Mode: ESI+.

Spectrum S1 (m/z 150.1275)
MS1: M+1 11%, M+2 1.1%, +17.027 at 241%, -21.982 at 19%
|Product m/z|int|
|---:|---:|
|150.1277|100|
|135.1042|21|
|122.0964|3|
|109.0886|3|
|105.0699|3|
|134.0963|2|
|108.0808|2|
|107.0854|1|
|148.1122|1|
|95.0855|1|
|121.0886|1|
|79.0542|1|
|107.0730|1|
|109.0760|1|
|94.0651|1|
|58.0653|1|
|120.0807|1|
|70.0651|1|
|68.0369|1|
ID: Composition C10H16N+; not identified further. RT = 6.4 min.
Peak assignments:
  79.0542: C6H7+
  94.0651: C6H8N+
  95.0855: C7H11+
  105.0699: C8H9+
  107.0854: C8H11+
  108.0808: C7H10N+
  122.0964: C8H12N+
  134.0963: C9H12N+
  135.1042: C9H13N+•
  150.1277: precursor

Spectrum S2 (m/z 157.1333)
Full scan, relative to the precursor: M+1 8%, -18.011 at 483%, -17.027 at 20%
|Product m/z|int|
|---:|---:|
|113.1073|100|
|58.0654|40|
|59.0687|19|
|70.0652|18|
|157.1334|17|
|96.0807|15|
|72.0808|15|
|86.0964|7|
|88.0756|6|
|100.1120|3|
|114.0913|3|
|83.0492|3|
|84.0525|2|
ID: Ion C8H17N2O+, likely [M+H]+ of C8H16N2O; structure open. RT = 6.4 min.
Peak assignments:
  58.0654: C3H8N+
  70.0652: C4H8N+
  72.0808: C4H10N+
  86.0964: C5H12N+
  88.0756: C4H10NO+
  96.0807: C6H10N+
  113.1073: C6H13N2+
  157.1334: precursor

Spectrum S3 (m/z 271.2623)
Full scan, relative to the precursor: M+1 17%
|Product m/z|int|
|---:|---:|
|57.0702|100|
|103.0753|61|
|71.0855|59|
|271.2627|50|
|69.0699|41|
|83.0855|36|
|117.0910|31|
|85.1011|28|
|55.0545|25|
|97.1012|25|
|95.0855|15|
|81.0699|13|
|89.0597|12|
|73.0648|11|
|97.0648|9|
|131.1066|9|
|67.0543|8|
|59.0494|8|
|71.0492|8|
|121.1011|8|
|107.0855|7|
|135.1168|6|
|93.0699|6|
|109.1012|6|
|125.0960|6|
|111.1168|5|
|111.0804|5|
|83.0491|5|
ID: Ion C17H35O2+, likely [M+H]+ of C17H34O2; structure open. RT = 6.4 min.
Peak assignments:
  55.0545: C4H7+
  57.0702: C4H9+
  59.0494: C3H7O+
  67.0543: C5H7+
  69.0699: C5H9+
  71.0492: C4H7O+
  71.0855: C5H11+
  73.0648: C4H9O+
  81.0699: C6H9+
  83.0491: C5H7O+
  83.0855: C6H11+
  85.1011: C6H13+
  93.0699: C7H9+
  95.0855: C7H11+
  97.0648: C6H9O+
  97.1012: C7H13+
  103.0753: C5H11O2+
  107.0855: C8H11+
  109.1012: C8H13+
  111.0804: C7H11O+
  111.1168: C8H15+
  117.0910: C6H13O2+
  121.1011: C9H13+
  125.0960: C8H13O+
  131.1066: C7H15O2+
  135.1168: C10H15+
  271.2627: precursor
Chance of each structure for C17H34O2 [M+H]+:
  Methyl hexadecanoate, CCCCCCCCCCCCCCCC(=O)OC 19%
  something else 81%

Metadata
Organism: Mus musculus
Instrument: Thermo Exactive Plus Orbitrap
This injection: method: HILIC, positive mode; time: 9 h; material: bone marrow-derived macrophages; genotype: wild type; treatment: LPS; chromatography: HILIC; XBridge BEH Amide (150 x 2.1mm, 2.5um)
Data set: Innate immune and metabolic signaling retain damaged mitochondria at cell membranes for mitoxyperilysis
